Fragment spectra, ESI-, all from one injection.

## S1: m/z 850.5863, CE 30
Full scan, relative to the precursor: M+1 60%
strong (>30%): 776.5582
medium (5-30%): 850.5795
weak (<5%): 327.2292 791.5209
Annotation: [M+CH3COO]- of PC O-38:6, C46H82NO7P. Elutes at 2.2 min.
Peaks: 776.5582 C45H79NO7P-

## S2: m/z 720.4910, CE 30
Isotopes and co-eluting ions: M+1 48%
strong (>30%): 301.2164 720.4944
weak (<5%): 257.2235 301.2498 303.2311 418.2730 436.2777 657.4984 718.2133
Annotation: Lipid PE O-36:6 (C41H72NO7P, [M-H]-), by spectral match. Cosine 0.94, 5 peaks. Elutes at 2.2 min.
Peaks: 301.2164 C20H29O2-; 303.2311 C20H31O2-; 418.2730 C21H41NO5P-; 720.4944 C41H71NO7P- precursor

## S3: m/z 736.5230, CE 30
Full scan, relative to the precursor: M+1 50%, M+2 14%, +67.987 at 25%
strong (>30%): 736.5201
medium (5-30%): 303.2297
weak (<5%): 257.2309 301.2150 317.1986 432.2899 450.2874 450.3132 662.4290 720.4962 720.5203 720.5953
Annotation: Ion formula C42H75NO7P-; adduct and structure open. Elutes at 2.2 min.
Peaks: 301.2150 C20H29O2-; 303.2297 C20H31O2-; 432.2899 C22H43NO5P-; 450.3132 C26H45NO3P-; 720.4962 C41H71NO7P-; 736.5201 C42H75NO7P- precursor

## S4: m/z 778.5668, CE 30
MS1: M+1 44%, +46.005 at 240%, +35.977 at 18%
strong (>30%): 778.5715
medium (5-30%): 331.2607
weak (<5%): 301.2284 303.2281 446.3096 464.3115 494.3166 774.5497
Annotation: [M-H]- of PE O-40:5, C45H82NO7P. Elutes at 2.2 min.
Peaks: 331.2607 C22H35O2-; 464.3115 C23H47NO6P-; 778.5715 C45H81NO7P- precursor

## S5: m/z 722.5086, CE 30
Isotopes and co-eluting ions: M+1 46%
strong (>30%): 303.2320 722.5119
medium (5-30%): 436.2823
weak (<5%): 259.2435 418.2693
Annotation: Ion C41H73NO7P-, likely [M-H]- of C41H74NO7P; structure open. Elutes at 2.2 min.
Peaks: 303.2320 C20H31O2-; 436.2823 C21H43NO6P-; 722.5119 C41H73NO7P- precursor

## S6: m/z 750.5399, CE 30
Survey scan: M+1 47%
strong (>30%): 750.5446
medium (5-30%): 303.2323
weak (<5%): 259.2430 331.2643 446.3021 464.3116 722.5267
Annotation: Ion C43H77NO7P-, likely [M-H]- of C43H78NO7P; structure open. Elutes at 2.2 min.
Peaks: 303.2323 C20H31O2-; 331.2643 C22H35O2-; 464.3116 C23H47NO6P-; 750.5446 C43H77NO7P- precursor

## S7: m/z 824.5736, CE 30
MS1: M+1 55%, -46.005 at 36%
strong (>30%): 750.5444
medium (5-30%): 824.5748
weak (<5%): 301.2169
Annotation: Ion formula C46H83NO9P-; adduct and structure open. Likely class: Glycerophospholipids. Elutes at 2.2 min.

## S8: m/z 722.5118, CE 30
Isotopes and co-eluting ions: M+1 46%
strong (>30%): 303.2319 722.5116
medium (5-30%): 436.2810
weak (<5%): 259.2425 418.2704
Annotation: Ion C41H73NO7P-, likely [M-H]- of C41H74NO7P; structure open. Likely class: Glycerophospholipids. Elutes at 2.3 min.
Peaks: 303.2319 C20H31O2-; 436.2810 C21H43NO6P-; 722.5116 C41H73NO7P- precursor

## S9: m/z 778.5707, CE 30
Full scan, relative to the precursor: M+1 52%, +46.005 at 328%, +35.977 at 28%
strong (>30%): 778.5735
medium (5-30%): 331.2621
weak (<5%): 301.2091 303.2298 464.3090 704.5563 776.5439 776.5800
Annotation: [M-H]- of PE O-40:5, C45H82NO7P. Elutes at 2.3 min.
Peaks: 303.2298 C20H31O2-; 331.2621 C22H35O2-; 778.5735 C45H81NO7P- precursor

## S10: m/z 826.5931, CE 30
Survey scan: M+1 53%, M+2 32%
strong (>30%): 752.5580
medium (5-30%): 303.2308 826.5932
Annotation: [M+CH3COO]- of PC O-36:4, C44H82NO7P. Elutes at 2.3 min.
Peaks: 303.2308 C20H31O2-; 752.5580 C43H79NO7P-; 826.5932 C46H85NO9P- precursor

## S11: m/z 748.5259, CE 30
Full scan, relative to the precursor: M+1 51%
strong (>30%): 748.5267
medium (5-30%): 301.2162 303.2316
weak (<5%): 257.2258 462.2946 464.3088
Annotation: Ion C43H75NO7P-, likely [M-H]- of C43H76NO7P; structure open. Likely class: Glycerophospholipids. Elutes at 2.3 min.
Peaks: 257.2258 C19H29-; 301.2162 C20H29O2-; 303.2316 C20H31O2-; 462.2946 C23H45NO6P-; 748.5267 C43H75NO7P- precursor

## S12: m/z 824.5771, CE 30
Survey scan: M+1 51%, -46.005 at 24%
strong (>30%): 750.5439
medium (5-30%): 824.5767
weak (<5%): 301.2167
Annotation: Ion formula C46H83NO9P-; adduct and structure open. Likely class: Glycerophospholipids. Elutes at 2.3 min.
Peaks: 301.2167 C20H29O2-; 824.5767 C46H83NO9P- precursor

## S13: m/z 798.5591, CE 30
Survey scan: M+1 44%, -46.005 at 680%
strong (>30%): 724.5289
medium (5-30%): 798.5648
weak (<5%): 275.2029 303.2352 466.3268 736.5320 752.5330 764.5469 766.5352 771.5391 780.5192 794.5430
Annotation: Ion formula C44H81NO9P-; adduct and structure open. Likely class: Glycerophospholipids. Elutes at 2.3 min.

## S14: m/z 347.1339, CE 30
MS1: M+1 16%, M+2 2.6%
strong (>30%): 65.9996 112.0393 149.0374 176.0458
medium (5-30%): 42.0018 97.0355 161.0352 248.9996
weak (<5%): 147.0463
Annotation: Unassigned. Elutes at 2.3 min.

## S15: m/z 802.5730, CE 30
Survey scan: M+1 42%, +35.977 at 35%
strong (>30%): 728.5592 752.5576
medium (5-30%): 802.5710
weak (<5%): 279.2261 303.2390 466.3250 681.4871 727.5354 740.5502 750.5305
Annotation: Unknown. Elutes at 2.3 min.

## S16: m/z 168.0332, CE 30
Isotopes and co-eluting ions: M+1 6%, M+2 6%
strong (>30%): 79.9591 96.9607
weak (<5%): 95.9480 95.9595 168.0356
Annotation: Ion C4H10NO4S-, likely [M-H]- of C4H11NO4S; structure open. Likely class: Organic sulfuric acids and derivatives. Elutes at 2.4 min.
Chance of each structure for C4H11NO4S [M-H]-: 18% [2-(dimethylamino)ethoxy]sulfonic acid, CN(C)CCOS(=O)(=O)O; 7% 2-(ethylamino)ethyl hydrogen sulfate, CCNCCOS(=O)(=O)O; 3% (2-amino-2-methylpropyl) hydrogen sulfate, CC(C)(N)COS(=O)(=O)O; 72% other
Peaks: 96.9607 HO4S-

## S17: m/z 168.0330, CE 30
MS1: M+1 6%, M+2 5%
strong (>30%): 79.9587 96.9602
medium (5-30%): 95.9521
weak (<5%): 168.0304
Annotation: Ion C4H10NO4S-, likely [M-H]- of C4H11NO4S; structure open. Likely class: Organic sulfuric acids and derivatives. Elutes at 2.4 min.
Chance of each structure for C4H11NO4S [M-H]-: 18% [2-(dimethylamino)ethoxy]sulfonic acid, CN(C)CCOS(=O)(=O)O; 7% 2-(ethylamino)ethyl hydrogen sulfate, CCNCCOS(=O)(=O)O; 3% (2-amino-2-methylpropyl) hydrogen sulfate, CC(C)(N)COS(=O)(=O)O; 72% other
Peaks: 96.9602 HO4S-

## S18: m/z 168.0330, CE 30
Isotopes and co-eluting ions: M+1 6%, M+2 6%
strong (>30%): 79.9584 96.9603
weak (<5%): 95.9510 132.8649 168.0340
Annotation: Ion C4H10NO4S-, likely [M-H]- of C4H11NO4S; structure open. Likely class: Organic sulfuric acids and derivatives. Elutes at 2.4 min.
Chance of each structure for C4H11NO4S [M-H]-: 18% [2-(dimethylamino)ethoxy]sulfonic acid, CN(C)CCOS(=O)(=O)O; 7% 2-(ethylamino)ethyl hydrogen sulfate, CCNCCOS(=O)(=O)O; 3% (2-amino-2-methylpropyl) hydrogen sulfate, CC(C)(N)COS(=O)(=O)O; 72% other
Peaks: 96.9603 HO4S-; 168.0340 C4H10NO4S- precursor

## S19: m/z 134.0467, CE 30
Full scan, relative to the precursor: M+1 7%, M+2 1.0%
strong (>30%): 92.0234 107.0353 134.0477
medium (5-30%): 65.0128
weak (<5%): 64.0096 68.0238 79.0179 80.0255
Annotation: [M-H]- of Adenine (C5H5N5); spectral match. n1cnc2[nH]cnc2c1N. Belongs to Imidazopyrimidines. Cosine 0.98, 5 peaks. Elutes at 2.5 min.
Peaks: 65.0128 C3HN2-; 107.0353 C4H3N4-; 134.0477 C5H4N5- precursor

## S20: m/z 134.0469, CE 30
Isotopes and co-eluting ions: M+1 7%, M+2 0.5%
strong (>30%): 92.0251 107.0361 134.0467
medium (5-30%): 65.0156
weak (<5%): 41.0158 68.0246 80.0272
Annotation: Putatively Adenine (C5H5N5, [M-H]-): Nc1ncnc2[nH]cnc12. (Organoheterocyclic compounds > Imidazopyrimidines). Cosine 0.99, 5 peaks. Elutes at 2.5 min.
Peaks: 65.0156 C3HN2-; 92.0251 C4H2N3-; 107.0361 C4H3N4-; 134.0467 C5H4N5- precursor

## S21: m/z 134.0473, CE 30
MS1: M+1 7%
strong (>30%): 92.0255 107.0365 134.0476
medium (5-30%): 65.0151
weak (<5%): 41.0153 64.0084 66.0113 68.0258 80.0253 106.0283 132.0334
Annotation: Adenine, C5H5N5, [M-H]-, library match (level 2). SMILES Nc1ncnc2[nH]cnc12. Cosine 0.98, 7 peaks. Elutes at 2.6 min.
Peaks: 65.0151 C3HN2-; 80.0253 C3H2N3-; 92.0255 C4H2N3-; 107.0365 C4H3N4-; 134.0476 C5H4N5- precursor

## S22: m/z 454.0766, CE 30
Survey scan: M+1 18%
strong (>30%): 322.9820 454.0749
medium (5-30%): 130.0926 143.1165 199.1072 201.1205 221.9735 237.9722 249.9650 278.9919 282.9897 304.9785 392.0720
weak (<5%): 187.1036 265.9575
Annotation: No annotation. Elutes at 2.8 min.

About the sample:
Species named by the depositors: Galaxea fascicularis, Clavularia inflata
Acquired on: ABI Sciex 6600 TripleTOF
Study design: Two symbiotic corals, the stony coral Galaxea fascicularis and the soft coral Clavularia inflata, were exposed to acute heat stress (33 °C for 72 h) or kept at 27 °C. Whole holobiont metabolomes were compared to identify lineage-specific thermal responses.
This injection: material: whole coral holobiont; time: 72 h; treatment: heat stress (33 °C); method: HILIC, negative mode; chromatography: HILIC; ACQUITY UPLC BEH Amide (100 x 2.1mm,1.7um)
Dataset: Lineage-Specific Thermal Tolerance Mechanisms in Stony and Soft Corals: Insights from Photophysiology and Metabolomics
